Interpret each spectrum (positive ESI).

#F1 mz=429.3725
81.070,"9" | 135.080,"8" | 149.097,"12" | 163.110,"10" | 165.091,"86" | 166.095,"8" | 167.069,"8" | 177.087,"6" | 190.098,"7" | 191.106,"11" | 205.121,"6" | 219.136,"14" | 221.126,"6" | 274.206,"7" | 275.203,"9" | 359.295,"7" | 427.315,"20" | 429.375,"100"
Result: The ion is C29H49O2+. Estimated probability 0.97. Elutes at 9.1 min.

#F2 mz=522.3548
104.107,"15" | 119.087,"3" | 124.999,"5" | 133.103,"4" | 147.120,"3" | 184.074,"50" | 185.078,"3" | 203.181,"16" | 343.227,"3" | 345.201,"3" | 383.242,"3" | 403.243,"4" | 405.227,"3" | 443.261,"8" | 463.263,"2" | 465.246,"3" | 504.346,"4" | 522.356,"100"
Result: [M+H]+ of LPC 18:1, C26H52NO7P (rule-based lipid annotation). Elutes at 6.1 min.

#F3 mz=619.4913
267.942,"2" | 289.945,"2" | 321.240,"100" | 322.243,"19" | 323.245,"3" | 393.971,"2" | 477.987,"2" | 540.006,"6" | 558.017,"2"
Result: The ion is C36H68NaO6+. Estimated probability 0.90. Elutes at 6.7 min.

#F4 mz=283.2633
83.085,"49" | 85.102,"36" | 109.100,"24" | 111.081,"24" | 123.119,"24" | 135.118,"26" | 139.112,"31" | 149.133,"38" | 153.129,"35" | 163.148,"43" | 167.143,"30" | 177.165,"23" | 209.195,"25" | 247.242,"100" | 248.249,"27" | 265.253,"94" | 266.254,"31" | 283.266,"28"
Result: The ion is C18H35O2+. Estimated probability 1.00. Elutes at 7.8 min.

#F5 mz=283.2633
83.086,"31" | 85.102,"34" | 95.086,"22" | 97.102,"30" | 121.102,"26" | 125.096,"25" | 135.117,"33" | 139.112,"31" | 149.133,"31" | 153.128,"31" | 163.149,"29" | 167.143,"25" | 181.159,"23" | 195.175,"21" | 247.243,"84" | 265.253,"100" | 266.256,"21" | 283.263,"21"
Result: The ion is C18H35O2+. Estimated probability 1.00. Elutes at 6.6 min.

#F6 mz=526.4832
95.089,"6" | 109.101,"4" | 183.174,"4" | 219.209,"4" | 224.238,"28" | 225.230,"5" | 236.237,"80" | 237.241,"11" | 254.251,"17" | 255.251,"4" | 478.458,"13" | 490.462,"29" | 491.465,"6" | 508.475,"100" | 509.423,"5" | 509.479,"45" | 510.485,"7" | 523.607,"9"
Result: The ion is C32H64NO4+. Estimated probability 1.00. Elutes at 9.0 min.

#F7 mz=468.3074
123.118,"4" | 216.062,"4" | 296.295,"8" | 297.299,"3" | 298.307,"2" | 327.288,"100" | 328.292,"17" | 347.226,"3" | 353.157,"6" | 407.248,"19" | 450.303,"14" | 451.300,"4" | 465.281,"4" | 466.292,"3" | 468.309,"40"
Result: Lipid: LPE 17:0 (C22H46NO7P, [M+H]+). The spectrum gives chain length, not branching or attachment site. Elutes at 6.2 min.

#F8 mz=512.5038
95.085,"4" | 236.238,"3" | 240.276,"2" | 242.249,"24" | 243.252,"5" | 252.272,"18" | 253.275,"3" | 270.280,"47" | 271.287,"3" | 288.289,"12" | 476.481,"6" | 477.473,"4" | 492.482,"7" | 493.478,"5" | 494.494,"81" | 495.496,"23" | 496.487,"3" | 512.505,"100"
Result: Likely formula C32H65NO3 ([M+H]+, ion C32H66NO3+). Likely class: Sphingolipids. Estimated probability 0.97. Elutes at 9.4 min.

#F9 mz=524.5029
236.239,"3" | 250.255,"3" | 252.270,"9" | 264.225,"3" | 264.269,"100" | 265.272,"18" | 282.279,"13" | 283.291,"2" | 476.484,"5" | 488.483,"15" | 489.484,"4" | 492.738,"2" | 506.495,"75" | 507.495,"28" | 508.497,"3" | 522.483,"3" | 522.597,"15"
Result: Fragments: 506.495 C33H64NO2+, 264.269 C18H34N+. Lipid: Cer 18:1;O2/15:0 (C33H65NO3, [M+H]+). Double-bond positions are not determined. Elutes at 9.5 min.

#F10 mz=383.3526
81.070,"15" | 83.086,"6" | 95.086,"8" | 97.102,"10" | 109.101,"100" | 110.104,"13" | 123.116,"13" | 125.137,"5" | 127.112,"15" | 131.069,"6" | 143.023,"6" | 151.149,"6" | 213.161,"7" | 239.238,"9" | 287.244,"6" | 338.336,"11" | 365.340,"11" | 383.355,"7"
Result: Fragments: 127.112 C8H15O+, 109.101 C8H13+, 97.102 C7H13+, 81.070 C6H9+. The ion is C24H47O3+. Estimated probability 0.99. Elutes at 7.8 min.

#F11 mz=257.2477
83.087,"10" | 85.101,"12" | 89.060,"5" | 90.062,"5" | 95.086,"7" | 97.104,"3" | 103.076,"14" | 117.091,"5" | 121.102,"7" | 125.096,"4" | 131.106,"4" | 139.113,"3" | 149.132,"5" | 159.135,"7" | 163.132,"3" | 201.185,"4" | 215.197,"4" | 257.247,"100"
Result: The ion is C16H33O2+. Likely class: Fatty Acyls. Estimated probability 1.00. Elutes at 7.7 min.
Chance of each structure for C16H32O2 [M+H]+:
- Methyl pentadecanoate, CCCCCCCCCCCCCCC(=O)OC 0.46
- Tetradecyl acetate, CCCCCCCCCCCCCCOC(C)=O 0.05
- other 0.49

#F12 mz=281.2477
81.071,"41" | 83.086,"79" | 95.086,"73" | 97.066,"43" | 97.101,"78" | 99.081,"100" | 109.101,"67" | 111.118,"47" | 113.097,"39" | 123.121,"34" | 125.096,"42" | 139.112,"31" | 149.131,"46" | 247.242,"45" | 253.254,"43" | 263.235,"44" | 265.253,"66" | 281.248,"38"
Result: The ion is C18H33O2+. Estimated probability 1.00. Elutes at 6.6 min.

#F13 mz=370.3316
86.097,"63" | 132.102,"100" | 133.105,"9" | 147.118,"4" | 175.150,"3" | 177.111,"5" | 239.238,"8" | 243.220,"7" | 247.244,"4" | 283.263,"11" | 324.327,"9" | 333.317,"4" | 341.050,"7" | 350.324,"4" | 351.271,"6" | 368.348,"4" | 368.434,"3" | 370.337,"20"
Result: Likely formula C22H43NO3 ([M+H]+, ion C22H44NO3+). Likely class: Carboxylic acids and derivatives. Estimated probability 0.96. Elutes at 7.6 min.
Chance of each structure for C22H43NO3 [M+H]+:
- Leu-C16:0, CCCCCCCCCCCCCCCC(=O)NC(CC(C)C)C(=O)O 0.39
- N-Palmitoyl isoleucine, CCCCCCCCCCCCCCCC(=O)NC(C(=O)O)C(C)CC 0.15
- other 0.46

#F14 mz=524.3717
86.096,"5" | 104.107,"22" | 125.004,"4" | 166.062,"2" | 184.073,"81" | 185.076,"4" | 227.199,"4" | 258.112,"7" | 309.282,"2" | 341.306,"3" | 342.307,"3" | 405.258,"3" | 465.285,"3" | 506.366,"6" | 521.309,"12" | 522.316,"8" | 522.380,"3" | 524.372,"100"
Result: Fragment formulas: 184.073 C5H15NO4P+, 104.107 C5H14NO+, 86.096 C5H12N+. LPC 18:0, C26H54NO7P, [M+H]+; lysophosphatidylcholine by its class-specific fragments. The spectrum gives chain length, not branching or attachment site. Elutes at 6.6 min.

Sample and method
Source: Homo sapiens
MS platform: maXis
Study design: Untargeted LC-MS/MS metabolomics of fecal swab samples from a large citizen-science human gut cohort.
Clinical group: healthy
Material: feces
Extract: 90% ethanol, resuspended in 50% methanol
Dataset: AmericanGut3K dataset
